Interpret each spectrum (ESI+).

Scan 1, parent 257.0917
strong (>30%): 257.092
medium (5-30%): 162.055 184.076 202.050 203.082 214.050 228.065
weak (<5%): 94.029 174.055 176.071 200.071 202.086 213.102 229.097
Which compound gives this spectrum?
Ion formula C14H13N2O3+; adduct and structure open. It comes off at 4.9 min.
Fragment ions: 257.092 = C14H13N2O3+ precursor | 229.097 = C13H13N2O2+ (CO lost) | 228.065 = C13H10NO3+ (CH3N lost) | 214.050 = C12H8NO3+ (C2H5N lost) | 213.102 = C13H13N2O+ (CO2 lost) | 203.082 = C11H11N2O2+ (C3H2O lost) | 202.086 = C12H12NO2+ (C2HNO lost) | 202.050 = C11H8NO3+ (C3H5N lost) | 200.071 = C12H10NO2+ (C2H3NO lost) | 184.076 = C12H10NO+ (C2H3NO2 lost) | 176.071 = C10H10NO2+ (C4H3NO lost) | 174.055 = C10H8NO2+ (C4H5NO lost) | 162.055 = C9H8NO2+ (C5H5NO lost) | 94.029 = C5H4NO+

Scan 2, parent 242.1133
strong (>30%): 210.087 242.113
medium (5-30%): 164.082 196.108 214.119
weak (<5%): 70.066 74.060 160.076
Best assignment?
Ion formula C10H16N3O4+; adduct and structure open. It comes off at 5.0 min.
Fragment ions: 242.113 = C10H16N3O4+ precursor | 214.119 = C9H16N3O3+ (CO lost) | 210.087 = C9H12N3O3+ (CH4O lost) | 196.108 = C9H14N3O2+ (CH2O2 lost) | 164.082 = C8H10N3O+ (C2H6O3 lost) | 74.060 = C3H8NO+

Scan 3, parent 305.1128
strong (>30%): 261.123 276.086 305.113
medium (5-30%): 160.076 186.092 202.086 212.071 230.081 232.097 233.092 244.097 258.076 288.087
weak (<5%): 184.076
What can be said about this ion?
Likely formula C15H16N2O5 ([M+H]+, ion C15H17N2O5+). Likely class: Harmala alkaloids. It comes off at 5.1 min.
Possible structures for C15H16N2O5 [M+H]+ (probability): O=C(O)CCC1(C(=O)O)NCCc2c1[nH]c1ccc(O)cc21 (in silico): 0.14 | COc1ccc2[nH]c3c(c2c1)CCNC3(CC(=O)O)C(=O)O: 0.05 | none of these: 0.81
Fragment ions: 305.113 = C15H17N2O5+ precursor | 288.087 = C15H14NO5+ (NH3 lost) | 276.086 = C14H14NO5+ (CH3N lost) | 261.123 = C14H17N2O3+ (CO2 lost) | 258.076 = C14H12NO4+ (CH5NO lost) | 244.097 = C14H14NO3+ (CH3NO2 lost) | 233.092 = C12H13N2O3+ (C3H4O2 lost) | 232.097 = C13H14NO3+ (C2H3NO2 lost) | 230.081 = C13H12NO3+ (C2H5NO2 lost) | 212.071 = C13H10NO2+ (C2H7NO3 lost) | 202.086 = C12H12NO2+ | 186.092 = C12H12NO+ | 184.076 = C12H10NO+ | 160.076 = C10H10NO+

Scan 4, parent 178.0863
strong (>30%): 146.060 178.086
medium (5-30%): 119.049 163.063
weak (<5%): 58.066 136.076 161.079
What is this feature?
Ion formula C10H12NO2+; adduct and structure open. It comes off at 5.1 min.
Fragment ions: 178.086 = C10H12NO2+ precursor | 146.060 = C9H8NO+ (CH4O lost) | 119.049 = C8H7O+ (C2H5NO lost)

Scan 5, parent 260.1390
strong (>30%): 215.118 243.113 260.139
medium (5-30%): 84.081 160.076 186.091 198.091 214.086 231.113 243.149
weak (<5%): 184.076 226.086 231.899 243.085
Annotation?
Likely formula C14H17N3O2 ([M+H]+, ion C14H18N3O2+). It comes off at 5.1 min.
Possible structures for C14H17N3O2 [M+H]+ (probability): NC(=O)CCC1NCCc2c1[nH]c1ccc(O)cc21 (in silico): 0.14 | none of these: 0.86
Fragment ions: 260.139 = C14H18N3O2+ precursor | 243.113 = C14H15N2O2+ (NH3 lost) | 231.113 = C13H15N2O2+ (CH3N lost) | 215.118 = C13H15N2O+ (CH3NO lost) | 214.086 = C13H12NO2+ (CH6N2 lost) | 198.091 = C13H12NO+ (CH6N2O lost) | 186.091 = C12H12NO+ (C2H6N2O lost) | 184.076 = C12H10NO+ (C2H8N2O lost) | 160.076 = C10H10NO+ | 84.081 = C5H10N+

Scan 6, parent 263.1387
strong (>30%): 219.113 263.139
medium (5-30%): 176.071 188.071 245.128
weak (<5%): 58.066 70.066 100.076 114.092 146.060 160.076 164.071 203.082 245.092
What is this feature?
Ion formula C14H19N2O3+; adduct and structure open. It comes off at 5.0 min.
Fragment ions: 263.139 = C14H19N2O3+ precursor | 245.128 = C14H17N2O2+ (H2O lost) | 219.113 = C12H15N2O2+ (C2H4O lost) | 188.071 = C11H10NO2+ (C3H9NO lost) | 176.071 = C10H10NO2+ (C4H9NO lost) | 160.076 = C10H10NO+ | 146.060 = C9H8NO+ | 100.076 = C5H10NO+ | 58.066 = C3H8N+

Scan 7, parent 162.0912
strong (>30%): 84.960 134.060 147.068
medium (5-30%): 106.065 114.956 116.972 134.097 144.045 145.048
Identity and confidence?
Ion formula C10H12NO+; adduct and structure open. It comes off at 5.1 min.
Fragment ions: 147.068 = C9H9NO+• | 134.097 = C9H12N+ (CO lost) | 134.060 = C8H8NO+ (C2H4 lost) | 106.065 = C7H8N+ (C3H4O lost)

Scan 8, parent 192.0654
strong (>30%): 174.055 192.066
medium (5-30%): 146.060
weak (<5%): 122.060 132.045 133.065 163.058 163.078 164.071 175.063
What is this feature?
Ion formula C10H10NO3+; adduct and structure open. It comes off at 5.1 min.
Fragment ions: 192.066 = C10H10NO3+ precursor | 174.055 = C10H8NO2+ (H2O lost) | 164.071 = C9H10NO2+ (CO lost) | 146.060 = C9H8NO+ (CH2O2 lost) | 132.045 = C8H6NO+ (C2H4O2 lost)

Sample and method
Source: Caenorhabditis elegans
Instrument: Q Exactive HF
Method: positive mode, MS2 top10
Genotype: wild type
Material: worm body (endo-metabolome)
Strain: N2 (wild type)
Data set: Serotonin biosynthesis and metabolism in C. elegans
Tags: metabolomics, C. elegans, serotonin, tryptophan hydroxylase, phenylalanine hydroxylase, biosynthesis
